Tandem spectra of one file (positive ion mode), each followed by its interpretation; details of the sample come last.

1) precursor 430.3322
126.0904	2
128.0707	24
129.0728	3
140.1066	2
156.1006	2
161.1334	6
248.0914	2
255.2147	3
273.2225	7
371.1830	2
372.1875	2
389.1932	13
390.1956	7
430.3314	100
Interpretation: The ion is C27H44NO3+. Estimated probability 0.97. Retention time: 285 s.
Peak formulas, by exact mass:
430.3314: precursor
273.2225: C19H29O+ (C8H15NO2 lost)
161.1334: C12H17+
140.1066: C8H14NO+
128.0707: C6H10NO2+

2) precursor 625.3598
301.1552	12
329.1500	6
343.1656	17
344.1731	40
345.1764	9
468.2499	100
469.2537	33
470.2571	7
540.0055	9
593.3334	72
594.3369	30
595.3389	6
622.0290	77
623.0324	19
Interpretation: Likely formula C34H48N4O7 ([M+H]+, ion C34H49N4O7+). Likely class: Tetrapyrroles and derivatives. Estimated probability 0.94. Retention time: 280 s.
Peak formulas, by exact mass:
593.3334: C33H45N4O6+ (CH4O lost)
468.2499: C26H34N3O5+ (C8H15NO2 lost)
344.1731: C19H24N2O4+•
343.1656: C19H23N2O4+
329.1500: C18H21N2O4+
301.1552: C17H21N2O3+

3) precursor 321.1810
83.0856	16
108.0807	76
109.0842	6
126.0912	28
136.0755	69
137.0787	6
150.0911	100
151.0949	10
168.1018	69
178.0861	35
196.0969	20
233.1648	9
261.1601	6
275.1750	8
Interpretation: The ion is C17H25N2O4+. Estimated probability 1.00. Retention time: 271 s.
Peak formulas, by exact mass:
275.1750: C16H23N2O2+ (CH2O2 lost)
261.1601: C15H21N2O2+ (C2H4O2 lost)
233.1648: C14H21N2O+ (C3H4O3 lost)
196.0969: C10H14NO3+ (C7H11NO lost)
178.0861: C10H12NO2+ (C7H13NO2 lost)
168.1018: C9H14NO2+ (C8H11NO2 lost)
150.0911: C9H12NO+ (C8H13NO3 lost)
136.0755: C8H10NO+ (C9H15NO3 lost)
126.0912: C7H12NO+ (C10H13NO3 lost)
108.0807: C7H10N+
83.0856: C6H11+

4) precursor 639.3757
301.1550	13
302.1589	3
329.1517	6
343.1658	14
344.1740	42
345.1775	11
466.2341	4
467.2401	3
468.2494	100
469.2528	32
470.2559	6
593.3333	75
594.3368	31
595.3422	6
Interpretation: Likely formula C35H50N4O7 ([M+H]+, ion C35H51N4O7+). Likely class: Tetrapyrroles and derivatives. Estimated probability 0.93. Retention time: 290 s.
Peak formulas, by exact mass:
593.3333: C33H45N4O6+ (C2H6O lost)
468.2494: C26H34N3O5+ (C9H17NO2 lost)
466.2341: C26H32N3O5+ (C9H19NO2 lost)
344.1740: C19H24N2O4+•
343.1658: C19H23N2O4+
301.1550: C17H21N2O3+

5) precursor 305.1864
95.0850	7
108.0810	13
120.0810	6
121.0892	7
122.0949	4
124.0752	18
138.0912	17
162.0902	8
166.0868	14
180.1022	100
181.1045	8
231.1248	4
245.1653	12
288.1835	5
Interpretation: The ion is C17H25N2O3+. Estimated probability 0.98. Retention time: 257 s.
Peak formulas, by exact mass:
245.1653: C15H21N2O+ (C2H4O2 lost)
180.1022: C10H14NO2+ (C7H11NO lost)
166.0868: C9H12NO2+ (C8H13NO lost)
138.0912: C8H12NO+ (C9H13NO2 lost)
124.0752: C7H10NO+ (C10H15NO2 lost)
120.0810: C8H10N+ (C9H15NO3 lost)
108.0810: C7H10N+ (C10H15NO3 lost)
95.0850: C7H11+

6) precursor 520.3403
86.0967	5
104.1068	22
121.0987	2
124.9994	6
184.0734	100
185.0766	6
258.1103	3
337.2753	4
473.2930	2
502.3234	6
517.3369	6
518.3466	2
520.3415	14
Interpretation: Fragments are those of a lysophosphatidylcholine. Mass fits LPC 18:2, C26H50NO7P, as [M+H]+. The chain is known only by its carbons and double bonds. Retention time: 410 s.
Peak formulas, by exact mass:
520.3415: precursor
337.2753: C21H37O3+ (C5H14NO4P lost)
184.0734: C5H15NO4P+
124.9994: C2H6O4P+
104.1068: C5H14NO+
86.0967: C5H12N+

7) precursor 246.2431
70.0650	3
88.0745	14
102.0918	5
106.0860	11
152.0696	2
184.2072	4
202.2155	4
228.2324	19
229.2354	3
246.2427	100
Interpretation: The ion is C14H32NO2+. Likely class: Fatty Acyls. Estimated probability 1.00. Retention time: 306 s.
Peak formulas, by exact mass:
246.2427: precursor
228.2324: C14H30NO+ (H2O lost)

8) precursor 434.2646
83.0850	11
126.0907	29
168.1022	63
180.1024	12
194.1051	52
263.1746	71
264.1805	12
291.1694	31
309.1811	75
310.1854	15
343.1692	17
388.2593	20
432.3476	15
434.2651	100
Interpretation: The ion is C23H36N3O5+. Estimated probability 0.94. Retention time: 270 s.
Peak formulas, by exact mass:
434.2651: precursor
388.2593: C22H34N3O3+ (CH2O2 lost)
309.1811: C16H25N2O4+ (C7H11NO lost)
291.1694: C16H23N2O3+ (C7H13NO2 lost)
263.1746: C15H23N2O2+ (C8H13NO3 lost)
194.1051: C10H14N2O2+•
180.1024: C10H14NO2+
168.1022: C9H14NO2+
126.0907: C7H12NO+
83.0850: C6H11+

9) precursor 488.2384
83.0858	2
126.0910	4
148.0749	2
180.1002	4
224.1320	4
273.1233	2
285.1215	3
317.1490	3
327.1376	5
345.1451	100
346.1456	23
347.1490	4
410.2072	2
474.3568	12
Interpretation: The ion is C25H34N3O7+. Estimated probability 0.96. Retention time: 276 s.
Peak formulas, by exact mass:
345.1451: C18H21N2O5+ (C7H13NO2 lost)
327.1376: C23H19O2+ (C2H15N3O5 lost)

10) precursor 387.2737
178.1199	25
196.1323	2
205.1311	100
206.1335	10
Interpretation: The ion is C20H36N4NaO2+. Estimated probability 0.98. Retention time: 256 s.
Peak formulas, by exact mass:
205.1311: C10H18N2NaO+ (C10H18N2O lost)
178.1199: C9H17NNaO+

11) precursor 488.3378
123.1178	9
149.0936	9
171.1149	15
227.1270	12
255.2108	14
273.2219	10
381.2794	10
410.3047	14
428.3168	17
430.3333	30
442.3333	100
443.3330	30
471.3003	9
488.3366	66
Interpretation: The ion is C29H46NO5+. Estimated probability 0.98. Retention time: 329 s.
Peak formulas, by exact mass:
488.3366: precursor
442.3333: C28H44NO3+ (CH2O2 lost)
430.3333: C27H44NO3+ (C2H2O2 lost)
428.3168: C27H42NO3+ (C2H4O2 lost)
410.3047: C27H40NO2+ (C2H6O3 lost)
381.2794: C26H37O2+ (C3H9NO3 lost)
273.2219: C19H29O+
255.2108: C19H27+
227.1270: C12H19O4+
123.1178: C9H15+

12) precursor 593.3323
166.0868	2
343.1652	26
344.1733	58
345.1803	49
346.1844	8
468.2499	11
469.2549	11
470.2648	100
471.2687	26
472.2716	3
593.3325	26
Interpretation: Likely formula C33H44N4O6 ([M+H]+, ion C33H45N4O6+). Likely class: Tetrapyrroles and derivatives. Estimated probability 0.99. Retention time: 281 s.
Ranked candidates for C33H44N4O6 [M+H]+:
Urobilinogen, CCC1=C(C)C(Cc2[nH]c(Cc3[nH]c(CC4NC(=O)C(C)=C4CC)c(C)c3CCC(=O)O)c(CCC(=O)O)c2C)NC1=O 0.49
CCC1=C(C)C(Cc2[nH]c(Cc3[nH]c(CC4NC(=O)C(CC)=C4C)c(C)c3CCC(=O)O)c(CCC(=O)O)c2C)NC1=O 0.03
CCC=C(C)C(Cc1[nH]c(C=C2N=C(CC3NC(=O)C(C)=C3CC)C(C)=C2CCC(=O)O)c(CCC(=O)O)c1C)NC=O 0.03
something else 0.45
Peak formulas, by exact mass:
593.3325: precursor
470.2648: C26H36N3O5+ (C7H9NO lost)
468.2499: C26H34N3O5+ (C7H11NO lost)
345.1803: C19H25N2O4+
344.1733: C19H24N2O4+•
343.1652: C19H23N2O4+

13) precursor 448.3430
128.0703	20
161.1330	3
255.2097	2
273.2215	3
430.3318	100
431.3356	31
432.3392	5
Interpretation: The ion is C27H46NO4+. Likely class: Steroids and steroid derivatives. Estimated probability 1.00. Retention time: 285 s.
Peak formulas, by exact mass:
430.3318: C27H44NO3+ (H2O lost)
128.0703: C6H10NO2+

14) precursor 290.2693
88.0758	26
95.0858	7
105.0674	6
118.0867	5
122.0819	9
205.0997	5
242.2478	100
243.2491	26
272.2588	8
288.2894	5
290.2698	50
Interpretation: Likely formula C16H35NO3 ([M+H]+, ion C16H36NO3+). Likely class: Organonitrogen compounds. Estimated probability 0.81. Retention time: 352 s.
Ranked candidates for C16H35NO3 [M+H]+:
N,N-bis(2-hydroxyethyl)dodecan-1-amine oxide, CCCCCCCCCCCC[N+]([O-])(CCO)CCO 0.46
something else 0.54
Peak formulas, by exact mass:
290.2698: precursor
272.2588: C16H34NO2+ (H2O lost)
242.2478: C15H32NO+ (CH4O2 lost)
122.0819: C4H12NO3+ (C12H24 lost)
118.0867: C5H12NO2+ (C11H24O lost)
95.0858: C7H11+ (C9H25NO3 lost)
88.0758: C4H10NO+

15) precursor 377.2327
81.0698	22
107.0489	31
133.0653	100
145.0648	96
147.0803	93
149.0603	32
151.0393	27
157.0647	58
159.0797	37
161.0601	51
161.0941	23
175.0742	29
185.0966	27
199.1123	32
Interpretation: Likely formula C22H32O5 ([M+H]+, ion C22H33O5+). Estimated probability 0.92. Retention time: 398 s.
Ranked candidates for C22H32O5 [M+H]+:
O=C(O)CCCCCC=CCCCCCCCc1cccc(O)c1C(=O)O (in silico) 0.06
CCCC(C=CC=CCCCCCCCc1cccc(O)c1C(=O)O)OO 0.04
something else 0.90
Peak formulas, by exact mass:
199.1123: C14H15O+ (C8H18O4 lost)
185.0966: C13H13O+ (C9H20O4 lost)
161.0601: C10H9O2+
159.0797: C11H11O+
157.0647: C11H9O+
151.0393: C8H7O3+
149.0603: C9H9O2+
147.0803: C10H11O+
145.0648: C10H9O+
133.0653: C9H9O+
107.0489: C7H7O+
81.0698: C6H9+

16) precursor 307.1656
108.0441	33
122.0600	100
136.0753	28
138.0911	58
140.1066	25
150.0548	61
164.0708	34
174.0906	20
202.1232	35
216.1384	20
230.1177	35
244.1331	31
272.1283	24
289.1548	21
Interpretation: Likely formula C16H22N2O4 ([M+H]+, ion C16H23N2O4+). Estimated probability 0.90. Retention time: 262 s.
Peak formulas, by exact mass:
289.1548: C16H21N2O3+ (H2O lost)
272.1283: C16H18NO3+ (H2O + NH3 lost)
244.1331: C15H18NO2+ (CH5NO2 lost)
230.1177: C14H16NO2+ (C2H7NO2 lost)
216.1384: C14H18NO+ (C2H5NO3 lost)
202.1232: C13H16NO+ (C3H7NO3 lost)
174.0906: C11H12NO+ (C5H11NO3 lost)
164.0708: C9H10NO2+ (C7H13NO2 lost)
150.0548: C8H8NO2+ (C8H15NO2 lost)
140.1066: C8H14NO+ (C8H9NO3 lost)
138.0911: C8H12NO+ (C8H11NO3 lost)
136.0753: C8H10NO+ (C8H13NO3 lost)
122.0600: C7H8NO+ (C9H15NO3 lost)
108.0441: C6H6NO+ (C10H17NO3 lost)

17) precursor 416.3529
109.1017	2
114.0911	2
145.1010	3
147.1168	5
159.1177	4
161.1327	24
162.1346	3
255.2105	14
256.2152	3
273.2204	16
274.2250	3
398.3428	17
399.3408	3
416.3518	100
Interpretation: Formula C27H45NO2, ion [M+H]+. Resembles Tomatidine (CC1CCC2(NC1)OC1CC3C4CCC5CC(O)CCC5(C)C4CCC3(C)C1C2C) but not peak for peak; possibly an isomer. Class: Lipids and lipid-like molecules > Steroids and steroid derivatives. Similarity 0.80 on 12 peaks. Retention time: 334 s.
Peak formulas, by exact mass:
416.3518: precursor
398.3428: C27H44NO+ (H2O lost)
273.2204: C19H29O+ (C8H17NO lost)
255.2105: C19H27+ (C8H19NO2 lost)
161.1327: C12H17+
159.1177: C12H15+
147.1168: C11H15+
145.1010: C11H13+
114.0911: C6H12NO+

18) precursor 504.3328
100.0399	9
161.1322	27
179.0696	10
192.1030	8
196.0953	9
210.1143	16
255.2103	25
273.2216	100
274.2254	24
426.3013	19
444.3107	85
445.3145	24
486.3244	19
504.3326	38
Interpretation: Likely formula C29H45NO6 ([M+H]+, ion C29H46NO6+). Likely class: Steroids and steroid derivatives. Estimated probability 0.96. Retention time: 320 s.
Ranked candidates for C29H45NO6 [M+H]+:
CC(=O)OC1CC(C(=O)O)CNC12OC1CC3C4CCC5CC(O)CCC5(C)C4CCC3(C)C1C2C (in silico) 0.11
something else 0.89
Peak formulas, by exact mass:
504.3326: precursor
486.3244: C29H44NO5+ (H2O lost)
444.3107: C27H42NO4+ (C2H4O2 lost)
426.3013: C27H40NO3+ (C2H6O3 lost)
273.2216: C19H29O+
255.2103: C19H27+
192.1030: C11H14NO2+
179.0696: C10H11O3+
161.1322: C12H17+
100.0399: C4H6NO2+

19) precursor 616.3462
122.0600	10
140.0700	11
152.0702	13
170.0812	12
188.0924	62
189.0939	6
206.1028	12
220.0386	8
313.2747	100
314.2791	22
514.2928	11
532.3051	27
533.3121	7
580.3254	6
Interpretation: Likely formula C27H54NO12P ([M+H]+, ion C27H55NO12P+). Likely class: Glycerophospholipids. Estimated probability 0.91. Retention time: 408 s.
Ranked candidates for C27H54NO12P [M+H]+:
CCCCCCCCCCCCCCCC(=O)OCC(O)COP(=O)(O)OCCNCC1(O)OCC(O)C(O)C1O 0.41
CCCCCCCCCCCCCCCC(=O)OC(CO)COP(=O)(O)OCCNCC1(O)OCC(O)C(O)C1O 0.13
something else 0.46
Peak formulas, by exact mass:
580.3254: C27H51NO10P+ (2 H2O lost)
532.3051: C26H47NO8P+ (CH8O4 lost)
514.2928: C26H45NO7P+ (CH10O5 lost)
313.2747: C19H37O3+
206.1028: C8H16NO5+
188.0924: C8H14NO4+
170.0812: C8H12NO3+
152.0702: C8H10NO2+
140.0700: C7H10NO2+
122.0600: C7H8NO+

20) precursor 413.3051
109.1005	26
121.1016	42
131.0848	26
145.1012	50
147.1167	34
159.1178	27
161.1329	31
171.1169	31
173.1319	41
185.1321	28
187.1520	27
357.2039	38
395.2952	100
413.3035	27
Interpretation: The ion is C27H41O3+. Estimated probability 1.00. Retention time: 340 s.
Peak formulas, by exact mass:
413.3035: precursor
395.2952: C27H39O2+ (H2O lost)
185.1321: C14H17+
173.1319: C13H17+
171.1169: C13H15+
161.1329: C12H17+
159.1178: C12H15+
147.1167: C11H15+
145.1012: C11H13+
131.0848: C10H11+
121.1016: C9H13+
109.1005: C8H13+

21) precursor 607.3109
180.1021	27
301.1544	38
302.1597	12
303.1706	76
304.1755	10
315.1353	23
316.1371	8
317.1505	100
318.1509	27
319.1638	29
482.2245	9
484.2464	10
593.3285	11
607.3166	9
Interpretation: Likely formula C33H42N4O7 ([M+H]+, ion C33H43N4O7+). Likely class: Tetrapyrroles and derivatives. Estimated probability 0.94. Retention time: 294 s.
Ranked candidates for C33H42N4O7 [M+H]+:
C=CC1=C(C)C(Cc2[nH]c(Cc3[nH]c(C=C4NC(=O)C(C)C4CC)c(C)c3CCC(=O)O)c(CC(O)C(=O)O)c2C)NC1=O 0.08
C=CC1=C(C)C(Cc2[nH]c(Cc3[nH]c(C=C4NC(=O)C(C)C4CCO)c(C)c3CCC(=O)O)c(CCC(=O)O)c2C)NC1=O 0.04
C=CC1=C(C)C(Cc2[nH]c(Cc3[nH]c(C=C4NC(=O)C(C)C4C(C)O)c(C)c3CCC(=O)O)c(CCC(=O)O)c2C)NC1=O 0.04
CC=C1C(=O)NC(Cc2[nH]c(Cc3[nH]c(C=C4NC(=O)C(C)C4CC)c(C)c3CCC(=O)O)c(CCC(=O)O)c2C)C1=CO 0.03
something else 0.81
Peak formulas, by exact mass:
607.3166: precursor
317.1505: C17H21N2O4+
315.1353: C17H19N2O4+
303.1706: C17H23N2O3+
301.1544: C17H21N2O3+
180.1021: C10H14NO2+

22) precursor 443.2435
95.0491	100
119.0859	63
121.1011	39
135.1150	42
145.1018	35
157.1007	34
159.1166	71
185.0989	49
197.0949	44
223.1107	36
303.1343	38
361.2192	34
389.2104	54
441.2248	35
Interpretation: The ion is C26H35O6+. Estimated probability 0.94. Retention time: 342 s.
Peak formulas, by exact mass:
389.2104: C26H29O3+ (3 H2O lost)
159.1166: C12H15+
157.1007: C12H13+
145.1018: C11H13+
121.1011: C9H13+
119.0859: C9H11+
95.0491: C6H7O+

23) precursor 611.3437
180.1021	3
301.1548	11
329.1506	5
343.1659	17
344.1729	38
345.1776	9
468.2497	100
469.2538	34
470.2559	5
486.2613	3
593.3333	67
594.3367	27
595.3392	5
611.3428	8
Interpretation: Likely formula C33H46N4O7 ([M+H]+, ion C33H47N4O7+). Likely class: Tetrapyrroles and derivatives. Estimated probability 0.99. Retention time: 272 s.
Ranked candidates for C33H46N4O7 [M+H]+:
CCC1C(C=C2NC(Cc3[nH]c(CC4NC(=O)C(C(C)O)=C4C)c(C)c3CCC(=O)O)=C(CCC(=O)O)C2C)NC(=O)C1C 0.06
CC=C1C(O)NC(Cc2[nH]c(C=c3[nH]c(=C(O)C4NC(=O)C(C)C4CC)c(C)c3CCC(=O)O)c(CCC(=O)O)c2C)C1C 0.06
something else 0.88
Peak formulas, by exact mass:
611.3428: precursor
593.3333: C33H45N4O6+ (H2O lost)
468.2497: C26H34N3O5+ (C7H13NO2 lost)
344.1729: C19H24N2O4+•
343.1659: C19H23N2O4+
329.1506: C18H21N2O4+
301.1548: C17H21N2O3+

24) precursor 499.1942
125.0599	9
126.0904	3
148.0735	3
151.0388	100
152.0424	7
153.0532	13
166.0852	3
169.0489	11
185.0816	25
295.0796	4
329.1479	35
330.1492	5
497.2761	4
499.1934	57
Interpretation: Likely formula C25H32O9 ([M+Na]+, ion C25H32NaO9+). This ion alone may not settle the call. Estimated probability 0.90. Retention time: 262 s.
Peak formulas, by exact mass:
499.1934: precursor
185.0816: C9H13O4+
169.0489: C8H9O4+
153.0532: C6H10NaO3+
151.0388: C8H7O3+
125.0599: C7H9O2+

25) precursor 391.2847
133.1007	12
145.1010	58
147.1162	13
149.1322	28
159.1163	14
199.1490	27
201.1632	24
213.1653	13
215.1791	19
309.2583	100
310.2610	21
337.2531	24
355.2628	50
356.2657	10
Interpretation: C24H38O4, seen as [M+H]+. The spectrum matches 12-Ketolithocholic acid, CC(CCC(=O)O)C1CCC2C3CCC4CC(O)CCC4(C)C3CC(=O)C12C (MSI level 2). (Steroids and steroid derivatives). Retention time: 373 s.
Peak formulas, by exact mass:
355.2628: C24H35O2+ (2 H2O lost)
337.2531: C24H33O+ (3 H2O lost)
309.2583: C23H33+ (CH6O4 lost)
215.1791: C16H23+ (C8H16O4 lost)
201.1632: C15H21+ (C9H18O4 lost)
199.1490: C15H19+ (C9H20O4 lost)
159.1163: C12H15+
149.1322: C11H17+
147.1162: C11H15+
145.1010: C11H13+
133.1007: C10H13+

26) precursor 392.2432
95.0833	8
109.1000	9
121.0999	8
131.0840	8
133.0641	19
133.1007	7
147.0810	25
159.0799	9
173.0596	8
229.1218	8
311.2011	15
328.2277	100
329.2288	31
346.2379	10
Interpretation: The ion is C22H34NO5+. Estimated probability 0.95. Retention time: 339 s.
Peak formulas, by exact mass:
346.2379: C21H32NO3+ (CH2O2 lost)
328.2277: C21H30NO2+ (CH2O2 + H2O lost)
311.2011: C21H27O2+ (CH7NO3 lost)
229.1218: C15H17O2+ (C7H17NO3 lost)
173.0596: C11H9O2+
159.0799: C11H11O+
147.0810: C10H11O+
133.1007: C10H13+
133.0641: C9H9O+

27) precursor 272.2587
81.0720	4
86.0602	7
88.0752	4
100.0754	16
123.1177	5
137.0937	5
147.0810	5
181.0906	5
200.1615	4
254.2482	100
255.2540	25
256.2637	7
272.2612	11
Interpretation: Likely formula C16H33NO2 ([M+H]+, ion C16H34NO2+). Estimated probability 0.79. Retention time: 356 s.
Ranked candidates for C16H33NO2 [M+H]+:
CCCCCCCCCCCCN1CCOC(O)C1 (in silico) 0.11
something else 0.89
Peak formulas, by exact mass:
272.2612: precursor
254.2482: C16H32NO+ (H2O lost)
123.1177: C9H15+ (C7H19NO2 lost)
100.0754: C5H10NO+ (C11H24O lost)
88.0752: C4H10NO+ (C12H24O lost)
86.0602: C4H8NO+ (C12H26O lost)

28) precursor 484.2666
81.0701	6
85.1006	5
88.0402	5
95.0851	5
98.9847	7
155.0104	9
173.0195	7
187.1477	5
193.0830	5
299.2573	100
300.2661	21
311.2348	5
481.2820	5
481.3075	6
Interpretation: The ion is C21H43NO9P+. Likely class: Glycerophospholipids. Estimated probability 1.00. Retention time: 391 s.
Peak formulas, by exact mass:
311.2348: C15H36O4P+ (C6H7NO5 lost)
299.2573: C18H35O3+ (C3H8NO6P lost)
187.1477: C14H19+
155.0104: C3H8O5P+
98.9847: H4O4P+
95.0851: C7H11+
88.0402: C3H6NO2+
85.1006: C6H13+
81.0701: C6H9+

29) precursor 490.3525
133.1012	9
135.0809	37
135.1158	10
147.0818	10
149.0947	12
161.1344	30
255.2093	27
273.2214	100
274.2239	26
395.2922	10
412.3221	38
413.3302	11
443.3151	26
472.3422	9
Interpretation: Likely formula C29H47NO5 ([M+H]+, ion C29H48NO5+). Likely class: Steroids and steroid derivatives. Estimated probability 0.93. Retention time: 302 s.
Ranked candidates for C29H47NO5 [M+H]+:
CC(=O)OC1CC(CO)CNC12OC1CC3C4CCC5CC(O)CCC5(C)C4CCC3(C)C1C2C (in silico) 0.10
something else 0.90
Peak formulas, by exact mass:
472.3422: C29H46NO4+ (H2O lost)
443.3151: C28H43O4+ (CH5NO lost)
413.3302: C27H43NO2+•
412.3221: C27H42NO2+ (C2H6O3 lost)
273.2214: C19H29O+
135.0809: C9H11O+
133.1012: C10H13+

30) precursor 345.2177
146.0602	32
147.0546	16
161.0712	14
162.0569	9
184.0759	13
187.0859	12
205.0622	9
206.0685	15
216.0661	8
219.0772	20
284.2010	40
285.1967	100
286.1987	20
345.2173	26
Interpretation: Likely formula C20H28N2O3 ([M+H]+, ion C20H29N2O3+). Estimated probability 0.85. Retention time: 354 s.
Peak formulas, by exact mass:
345.2173: precursor
285.1967: C18H25N2O+ (C2H4O2 lost)
284.2010: C19H26NO+ (CH3NO2 lost)
219.0772: C11H11N2O3+ (C9H18 lost)
216.0661: C12H10NO3+ (C8H19N lost)
206.0685: C10H10N2O3+•
187.0859: C11H11N2O+ (C9H18O2 lost)
184.0759: C12H10NO+ (C8H19NO2 lost)
161.0712: C9H9N2O+ (C11H20O2 lost)
147.0546: C8H7N2O+ (C12H22O2 lost)
146.0602: C9H8NO+ (C11H21NO2 lost)

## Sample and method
Sample origin: Homo sapiens
Instrument: maXis
Study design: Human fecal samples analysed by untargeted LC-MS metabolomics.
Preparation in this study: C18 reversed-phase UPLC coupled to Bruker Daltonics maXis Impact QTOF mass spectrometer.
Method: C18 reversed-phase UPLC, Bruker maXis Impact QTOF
Material: feces
Project: ONR - Human- QTOF
Repository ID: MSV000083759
